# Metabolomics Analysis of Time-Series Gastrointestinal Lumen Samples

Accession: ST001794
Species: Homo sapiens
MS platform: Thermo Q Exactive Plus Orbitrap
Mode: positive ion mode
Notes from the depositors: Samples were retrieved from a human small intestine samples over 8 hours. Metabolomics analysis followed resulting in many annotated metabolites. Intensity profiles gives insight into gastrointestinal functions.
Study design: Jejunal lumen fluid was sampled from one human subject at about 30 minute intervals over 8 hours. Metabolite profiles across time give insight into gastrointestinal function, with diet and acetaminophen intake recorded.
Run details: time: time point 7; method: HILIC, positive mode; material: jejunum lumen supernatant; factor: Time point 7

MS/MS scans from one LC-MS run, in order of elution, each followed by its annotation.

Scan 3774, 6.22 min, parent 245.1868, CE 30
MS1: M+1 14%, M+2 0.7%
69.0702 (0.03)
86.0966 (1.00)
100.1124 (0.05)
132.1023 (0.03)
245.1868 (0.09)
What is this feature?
Ion formula C12H25N2O3+; adduct and structure open. Likely class: Carboxylic acids and derivatives. Confidence 1.00.
Annotated peaks: 86.0966 = C5H12N+ | 100.1124 = C6H14N+ | 245.1868 = precursor

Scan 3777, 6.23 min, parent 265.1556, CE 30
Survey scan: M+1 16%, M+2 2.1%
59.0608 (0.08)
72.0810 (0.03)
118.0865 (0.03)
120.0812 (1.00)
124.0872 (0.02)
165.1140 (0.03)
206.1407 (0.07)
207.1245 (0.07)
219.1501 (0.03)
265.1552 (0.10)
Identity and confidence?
Ion formula C14H21N2O3+; adduct and structure open. Likely class: Carboxylic acids and derivatives. Confidence 1.00.
Annotated peaks: 59.0608 = C2H7N2+ | 120.0812 = C8H10N+ | 265.1552 = precursor

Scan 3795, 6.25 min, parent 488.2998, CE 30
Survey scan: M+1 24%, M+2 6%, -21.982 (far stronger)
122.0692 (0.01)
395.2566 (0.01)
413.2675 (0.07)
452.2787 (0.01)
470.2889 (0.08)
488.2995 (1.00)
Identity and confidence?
[M+Na]+ of C26H43NO6: glycocholic acid, CC(CCC(=O)NCC(=O)O)C1CCC2C3C(O)CC4CC(O)CCC4(C)C3CC(O)C12C, or an isomer much like it. Likely class: Steroids and steroid derivatives. Confidence 0.97.
Annotated peaks: 395.2566 = C24H36NaO3+ (loss of C2H7NO3) | 413.2675 = C24H38NaO4+ (loss of C2H5NO2) | 470.2889 = C26H41NNaO5+ (loss of H2O) | 488.2995 = precursor
Candidates for C26H43NO6 [M+Na]+, with the chance of each: glycocholic acid, CC(CCC(=O)NCC(=O)O)C1CCC2C3C(O)CC4CC(O)CCC4(C)C3CC(O)C12C: 0.36 | glycohyocholic acid, CC(CCC(=O)NCC(=O)O)C1CCC2C3C(O)C(O)C4CC(O)CCC4(C)C3CCC12C: 0.08 | CC(CCC(=O)NCC(=O)O)C1CCC2C3CC(O)C4CC(O)CCC4(C)C3CC(O)C12C: 0.07 | CC(CCC(=O)NCC(=O)O)C1CCC2C3(O)CCC4CC(O)CCC4(C)C3CC(O)C12C: 0.05 | something else: 0.44

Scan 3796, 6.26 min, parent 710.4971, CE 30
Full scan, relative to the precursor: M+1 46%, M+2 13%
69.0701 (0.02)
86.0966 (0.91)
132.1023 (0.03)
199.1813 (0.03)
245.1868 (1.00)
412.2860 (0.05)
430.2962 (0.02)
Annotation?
Level 4: C38H68N3O9+.
Annotated peaks: 86.0966 = C5H12N+ | 245.1868 = C12H25N2O3+

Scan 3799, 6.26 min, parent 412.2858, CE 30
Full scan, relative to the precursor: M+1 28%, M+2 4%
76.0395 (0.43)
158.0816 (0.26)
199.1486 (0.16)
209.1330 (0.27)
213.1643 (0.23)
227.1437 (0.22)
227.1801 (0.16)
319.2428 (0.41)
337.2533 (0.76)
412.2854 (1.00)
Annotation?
Ion formula C26H38NO3+; adduct and structure open. Likely class: Steroids and steroid derivatives. May be an in-source fragment. Confidence 0.99.
Annotated peaks: 76.0395 = C2H6NO2+ | 158.0816 = C7H12NO3+ | 199.1486 = C15H19+ | 209.1330 = C16H17+ | 213.1643 = C16H21+ | 227.1437 = C16H19O+ | 227.1801 = C17H23+ | 319.2428 = C24H31+ (loss of C2H7NO3) | 337.2533 = C24H33O+ (loss of C2H5NO2) | 412.2854 = precursor

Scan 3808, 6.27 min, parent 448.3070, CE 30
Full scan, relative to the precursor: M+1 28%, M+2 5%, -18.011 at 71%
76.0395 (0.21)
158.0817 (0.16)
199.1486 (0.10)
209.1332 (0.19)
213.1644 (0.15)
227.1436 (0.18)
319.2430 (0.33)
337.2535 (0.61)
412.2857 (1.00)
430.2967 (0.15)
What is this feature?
Ion formula C26H42NO5+; adduct and structure open. Likely class: Steroids and steroid derivatives. Confidence 1.00.
Annotated peaks: 76.0395 = C2H6NO2+ | 158.0817 = C7H12NO3+ | 199.1486 = C15H19+ | 209.1332 = C16H17+ | 213.1644 = C16H21+ | 227.1436 = C16H19O+ | 319.2430 = C24H31+ | 337.2535 = C24H33O+ | 412.2857 = C26H38NO3+ (loss of 2 H2O) | 430.2967 = C26H40NO4+ (loss of H2O)

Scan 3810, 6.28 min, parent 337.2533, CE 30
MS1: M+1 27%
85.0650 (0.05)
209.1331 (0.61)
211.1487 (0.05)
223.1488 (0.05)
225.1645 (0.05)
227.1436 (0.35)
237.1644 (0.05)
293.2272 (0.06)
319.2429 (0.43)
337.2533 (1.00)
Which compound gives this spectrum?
Tentative composition C24H33O+. May be an in-source fragment. Confidence 0.84.
Annotated peaks: 85.0650 = C5H9O+ | 209.1331 = C16H17+ | 211.1487 = C16H19+ | 223.1488 = C17H19+ | 225.1645 = C17H21+ | 227.1436 = C16H19O+ | 237.1644 = C18H21+ | 293.2272 = C22H29+ (loss of C2H4O) | 319.2429 = C24H31+ (loss of H2O) | 337.2533 = precursor

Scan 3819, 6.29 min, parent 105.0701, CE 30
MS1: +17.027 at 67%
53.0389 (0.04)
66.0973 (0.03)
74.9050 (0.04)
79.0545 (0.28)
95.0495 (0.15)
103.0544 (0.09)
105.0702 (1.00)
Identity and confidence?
Ion formula C8H9+; adduct and structure open. Confidence 1.00.
Annotated peaks: 53.0389 = C4H5+ (loss of C4H4) | 79.0545 = C6H7+ (loss of C2H2) | 105.0702 = precursor
Candidates, with the chance of each: Styrene, C=Cc1ccccc1 as [M+H]+: 0.30 | 4-Ethylphenol, CCc1ccc(O)cc1 as [M+H-H2O]+: 0.05 | 2-Phenylethanol, OCCc1ccccc1 as [M+H-H2O]+: 0.04 | something else: 0.61

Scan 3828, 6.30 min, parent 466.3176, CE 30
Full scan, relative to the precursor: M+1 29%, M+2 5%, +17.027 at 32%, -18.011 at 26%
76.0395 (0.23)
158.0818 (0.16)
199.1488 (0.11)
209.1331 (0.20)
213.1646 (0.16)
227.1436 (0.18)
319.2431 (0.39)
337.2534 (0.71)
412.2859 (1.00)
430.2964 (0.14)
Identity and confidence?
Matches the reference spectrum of glycocholic acid. Formula C26H43NO6, ion [M+H]+, structure CC(CCC(=O)NCC(=O)O)C1CCC2C3C(O)CC4CC(O)CCC4(C)C3CC(O)C12C. (Lipids and lipid-like molecules / Steroids and steroid derivatives).
Annotated peaks: 76.0395 = C2H6NO2+ | 158.0818 = C7H12NO3+ | 199.1488 = C15H19+ | 209.1331 = C16H17+ | 213.1646 = C16H21+ | 227.1436 = C16H19O+ | 319.2431 = C24H31+ | 337.2534 = C24H33O+ | 412.2859 = C26H38NO3+ (loss of 3 H2O) | 430.2964 = C26H40NO4+ (loss of 2 H2O)

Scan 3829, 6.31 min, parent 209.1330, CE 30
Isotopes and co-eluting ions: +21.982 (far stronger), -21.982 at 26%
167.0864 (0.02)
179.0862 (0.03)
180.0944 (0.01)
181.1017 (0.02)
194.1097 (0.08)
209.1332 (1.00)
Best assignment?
Ion formula C16H17+; adduct and structure open. May be an in-source fragment. Confidence 0.99.
Annotated peaks: 167.0864 = C13H11+ (loss of C3H6) | 179.0862 = C14H11+ (loss of C2H6) | 181.1017 = C14H13+ (loss of C2H4) | 194.1097 = C15H14+• | 209.1332 = precursor

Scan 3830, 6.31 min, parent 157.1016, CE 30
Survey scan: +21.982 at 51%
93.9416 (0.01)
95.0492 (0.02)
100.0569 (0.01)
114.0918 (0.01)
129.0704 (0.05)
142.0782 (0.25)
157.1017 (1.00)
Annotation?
Ion formula C12H13+; adduct and structure open. Confidence 0.97.
Annotated peaks: 129.0704 = C10H9+ (loss of C2H4) | 142.0782 = C11H10+• | 157.1017 = precursor

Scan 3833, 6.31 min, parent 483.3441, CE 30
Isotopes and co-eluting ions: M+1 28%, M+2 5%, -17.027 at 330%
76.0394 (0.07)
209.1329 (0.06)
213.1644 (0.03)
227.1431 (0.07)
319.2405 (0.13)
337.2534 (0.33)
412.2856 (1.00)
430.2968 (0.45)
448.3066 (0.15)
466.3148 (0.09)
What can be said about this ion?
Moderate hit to glycocholic acid, C(NC(=O)CCC(C)C1CCC2C3C(O)CC4CC(O)CCC4(C)C3CC(O)C12C)C(=O)O; C26H43NO6 as [M+NH4]+. The formula is firmer than the structure. Belongs to Lipids and lipid-like molecules > Steroids and steroid derivatives.
Annotated peaks: 76.0394 = C2H6NO2+ | 209.1329 = C16H17+ | 213.1644 = C16H21+ | 227.1431 = C16H19O+ | 337.2534 = C24H33O+ | 412.2856 = C26H38NO3+ (loss of H9NO3)

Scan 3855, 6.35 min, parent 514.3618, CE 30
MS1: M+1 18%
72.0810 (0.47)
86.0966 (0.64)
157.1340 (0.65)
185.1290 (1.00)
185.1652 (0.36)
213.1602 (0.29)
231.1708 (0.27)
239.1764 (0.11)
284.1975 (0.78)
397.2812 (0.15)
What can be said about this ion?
Likely formula C25H47N5O6 ([M+H]+, ion C25H48N5O6+). Confidence 0.96.
Annotated peaks: 72.0810 = C4H10N+ | 86.0966 = C5H12N+ | 157.1340 = C8H17N2O+ | 185.1290 = C9H17N2O2+ | 185.1652 = C10H21N2O+ | 213.1602 = C11H21N2O2+ | 231.1708 = C11H23N2O3+ | 239.1764 = C13H23N2O2+ | 284.1975 = C14H26N3O3+ | 397.2812 = C20H37N4O4+

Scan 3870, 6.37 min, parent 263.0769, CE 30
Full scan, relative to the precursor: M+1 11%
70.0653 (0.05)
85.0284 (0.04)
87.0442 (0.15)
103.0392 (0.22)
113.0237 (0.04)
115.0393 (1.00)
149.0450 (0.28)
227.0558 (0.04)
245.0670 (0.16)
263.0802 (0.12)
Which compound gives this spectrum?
Likely formula C10H14O8 ([M+H]+, ion C10H15O8+). Confidence 0.83.
Annotated peaks: 87.0442 = C4H7O2+ | 103.0392 = C4H7O3+ | 115.0393 = C5H7O3+ | 149.0450 = C5H9O5+ | 245.0670 = C10H13O7+ (loss of H2O)

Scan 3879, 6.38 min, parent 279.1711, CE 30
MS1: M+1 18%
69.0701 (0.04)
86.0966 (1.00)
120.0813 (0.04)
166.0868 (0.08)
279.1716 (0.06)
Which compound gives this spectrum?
Ion formula C15H23N2O3+; adduct and structure open. Likely class: Carboxylic acids and derivatives. Confidence 1.00.
Annotated peaks: 86.0966 = C5H12N+ | 166.0868 = C9H12NO2+ | 279.1716 = precursor

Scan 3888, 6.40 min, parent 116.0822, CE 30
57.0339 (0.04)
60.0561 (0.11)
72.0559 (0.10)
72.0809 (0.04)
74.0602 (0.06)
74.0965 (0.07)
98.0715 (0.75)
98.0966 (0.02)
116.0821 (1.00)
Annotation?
Likely formula C4H9N3O ([M+H]+, ion C4H10N3O+). Confidence 0.71.
Annotated peaks: 57.0339 = C3H5O+ (loss of CH5N3) | 74.0602 = C3H8NO+ (loss of CH2N2) | 98.0715 = C4H8N3+ (loss of H2O) | 116.0821 = precursor
Candidates for C4H9N3O [M+H]+, with the chance of each: 2-amino-1,4,5,6-tetrahydropyrimidin-6-ol, NC1=NCCC(O)N1: 0.34 | 2-(3-oxopropyl)guanidine, NC(N)=NCCC=O: 0.04 | something else: 0.62

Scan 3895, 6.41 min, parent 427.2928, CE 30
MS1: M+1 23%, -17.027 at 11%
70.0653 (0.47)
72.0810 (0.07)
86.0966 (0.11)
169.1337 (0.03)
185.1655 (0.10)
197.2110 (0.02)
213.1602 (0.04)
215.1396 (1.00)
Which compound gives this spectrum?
Likely formula C21H38N4O5 ([M+H]+, ion C21H39N4O5+). Likely class: Polypeptides. Confidence 1.00.
Annotated peaks: 70.0653 = C4H8N+ | 72.0810 = C4H10N+ | 86.0966 = C5H12N+ | 185.1655 = C10H21N2O+ | 215.1396 = C10H19N2O3+
Candidates for C21H38N4O5 [M+H]+, with the chance of each: CC(C)CC(NC(=O)C(N)C(C)C)C(=O)N1CCCC1C(=O)NC(C(=O)O)C(C)C: 0.15 | CCC(C)C(NC(=O)C(N)C(C)C)C(=O)N1CCCC1C(=O)NC(C(=O)O)C(C)C (in silico): 0.07 | something else: 0.78

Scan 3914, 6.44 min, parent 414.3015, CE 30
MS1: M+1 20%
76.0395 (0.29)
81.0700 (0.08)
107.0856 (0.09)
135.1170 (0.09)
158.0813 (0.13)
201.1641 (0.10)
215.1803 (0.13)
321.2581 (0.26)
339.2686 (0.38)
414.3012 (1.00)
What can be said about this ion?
Ion formula C26H40NO3+; adduct and structure open. Likely class: Steroids and steroid derivatives. Confidence 1.00.
Annotated peaks: 76.0395 = C2H6NO2+ | 81.0700 = C6H9+ | 107.0856 = C8H11+ | 135.1170 = C10H15+ | 158.0813 = C7H12NO3+ | 201.1641 = C15H21+ | 215.1803 = C16H23+ | 321.2581 = C24H33+ (loss of C2H7NO3) | 339.2686 = C24H35O+ (loss of C2H5NO2) | 414.3012 = precursor

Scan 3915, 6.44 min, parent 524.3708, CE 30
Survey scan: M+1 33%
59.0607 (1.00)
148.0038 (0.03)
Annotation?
Ion formula C28H50N3O6+; adduct and structure open. This ion alone may not settle the call. Confidence 0.91.
Annotated peaks: 59.0607 = C2H7N2+

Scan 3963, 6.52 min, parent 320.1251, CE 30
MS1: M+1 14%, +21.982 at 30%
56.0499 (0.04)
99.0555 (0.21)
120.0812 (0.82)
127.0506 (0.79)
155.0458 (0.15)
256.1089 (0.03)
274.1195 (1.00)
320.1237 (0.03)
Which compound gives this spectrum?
Likely formula C15H17N3O5 ([M+H]+, ion C15H18N3O5+). Likely class: Carboxylic acids and derivatives. Confidence 1.00.
Annotated peaks: 99.0555 = C4H7N2O+ | 120.0812 = C8H10N+ | 127.0506 = C5H7N2O2+ | 155.0458 = C6H7N2O3+ | 274.1195 = C14H16N3O3+ (loss of CH2O2) | 320.1237 = precursor
Candidates for C15H17N3O5 [M+H]+, with the chance of each: CN1CC(=O)N(CC(=O)NC(Cc2ccccc2)C(=O)O)C1=O: 0.45 | something else: 0.55
